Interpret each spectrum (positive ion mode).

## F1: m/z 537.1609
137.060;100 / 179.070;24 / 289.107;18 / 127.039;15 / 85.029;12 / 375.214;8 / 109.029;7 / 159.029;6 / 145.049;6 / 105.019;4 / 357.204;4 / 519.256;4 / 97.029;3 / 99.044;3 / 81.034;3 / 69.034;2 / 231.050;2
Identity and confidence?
Fragments: 179.070 C10H11O3+, 137.060 C8H9O2+. Ion C25H29O13+, likely [M+H]+ of C25H28O13; structure open. (p = 0.86). Elutes at 5.5 min.

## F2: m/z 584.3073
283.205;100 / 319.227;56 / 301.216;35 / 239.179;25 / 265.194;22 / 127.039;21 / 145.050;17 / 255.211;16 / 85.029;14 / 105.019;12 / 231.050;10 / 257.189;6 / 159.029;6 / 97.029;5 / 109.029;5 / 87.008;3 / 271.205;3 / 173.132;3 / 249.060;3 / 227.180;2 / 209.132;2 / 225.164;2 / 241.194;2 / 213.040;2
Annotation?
Fragments: 319.227 C20H31O3+, 301.216 C20H29O2+, 283.205 C20H27O+, 239.179 C18H23+. Ion C29H46NO11+, likely [M+NH4]+ of C29H42O11; structure open. (p = 0.98). Elutes at 5.5 min.

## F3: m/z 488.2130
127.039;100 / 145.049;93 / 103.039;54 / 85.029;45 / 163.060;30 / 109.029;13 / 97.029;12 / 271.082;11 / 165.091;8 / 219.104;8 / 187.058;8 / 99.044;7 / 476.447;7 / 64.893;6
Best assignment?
Peaks explained: 163.060 C6H11O5+, 145.049 C6H9O4+, 127.039 C6H7O3+, 109.029 C6H5O2+, 103.039 C4H7O3+, 85.029 C4H5O2+. Ion C22H34NO11+, likely [M+NH4]+ of C22H30O11; structure open. (p = 0.99). Elutes at 5.5 min.
Structure candidates for C22H30O11 [M+NH4]+, most likely first: 0.15 C=CCc1ccc(OC2OC(COC(=O)CC(C)(O)CC(=O)O)C(O)C(O)C2O)c(OC)c1 (in silico); 0.85 something else

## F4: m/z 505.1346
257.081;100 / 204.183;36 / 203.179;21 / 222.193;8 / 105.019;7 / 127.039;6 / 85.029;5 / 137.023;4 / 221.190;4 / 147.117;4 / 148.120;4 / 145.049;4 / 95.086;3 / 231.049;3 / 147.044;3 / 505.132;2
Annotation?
Fragment formulas: 257.081 C15H13O4+, 105.019 C3H5O4+. The ion is C24H25O12+. (p = 0.97). Elutes at 5.5 min.

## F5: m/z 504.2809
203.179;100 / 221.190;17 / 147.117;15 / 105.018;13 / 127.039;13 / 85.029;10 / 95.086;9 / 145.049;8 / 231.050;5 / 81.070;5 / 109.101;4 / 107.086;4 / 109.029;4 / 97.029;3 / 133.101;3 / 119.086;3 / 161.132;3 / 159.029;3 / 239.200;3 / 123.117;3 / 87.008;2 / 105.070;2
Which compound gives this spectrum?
Main product ions: 221.190 C15H25O+, 203.179 C15H23+, 147.117 C11H15+, 105.018 C3H5O4+. Ion C24H42NO10+, likely [M+NH4]+ of C24H38O10; structure open. (p = 0.96). Elutes at 5.6 min.

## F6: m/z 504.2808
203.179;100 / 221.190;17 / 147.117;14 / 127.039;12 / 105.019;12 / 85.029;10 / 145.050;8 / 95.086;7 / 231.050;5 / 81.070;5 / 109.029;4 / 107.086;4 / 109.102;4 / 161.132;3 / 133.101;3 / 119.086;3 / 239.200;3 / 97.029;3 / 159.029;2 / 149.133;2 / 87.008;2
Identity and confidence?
Peaks explained: 221.190 C15H25O+, 203.179 C15H23+. Ion C24H42NO10+, likely [M+NH4]+ of C24H38O10; structure open. Class: Prenol lipids. (p = 0.99). Elutes at 5.6 min.

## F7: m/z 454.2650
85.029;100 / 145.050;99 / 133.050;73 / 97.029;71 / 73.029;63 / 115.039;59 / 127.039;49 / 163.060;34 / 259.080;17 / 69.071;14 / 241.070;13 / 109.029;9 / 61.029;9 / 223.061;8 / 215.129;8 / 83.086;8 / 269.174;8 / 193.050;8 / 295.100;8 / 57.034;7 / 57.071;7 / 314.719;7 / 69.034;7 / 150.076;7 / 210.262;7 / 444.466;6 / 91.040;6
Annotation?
Main product ions: 145.050 C6H9O4+, 133.050 C5H9O4+, 85.029 C4H5O2+. Ion C20H40NO10+, likely [M+NH4]+ of C20H36O10; structure open. (p = 0.99). Elutes at 5.6 min.

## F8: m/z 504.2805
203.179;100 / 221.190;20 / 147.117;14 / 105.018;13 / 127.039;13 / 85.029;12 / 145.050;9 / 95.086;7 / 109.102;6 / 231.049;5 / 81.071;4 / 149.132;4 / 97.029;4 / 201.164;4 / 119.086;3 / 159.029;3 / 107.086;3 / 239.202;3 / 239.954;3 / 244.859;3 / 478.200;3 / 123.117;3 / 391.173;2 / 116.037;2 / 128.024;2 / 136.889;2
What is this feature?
Peaks explained: 221.190 C15H25O+, 203.179 C15H23+, 147.117 C11H15+. Ion C24H42NO10+, likely [M+NH4]+ of C24H38O10; structure open. (p = 0.97). Elutes at 5.6 min.

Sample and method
Sample origin: Helianthus tuberosus
MS platform: Orbitrap Fusion
Setting: botanical garden, adult live plants
Material: leaf
Title: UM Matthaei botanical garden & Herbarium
Keywords: Plant peptides
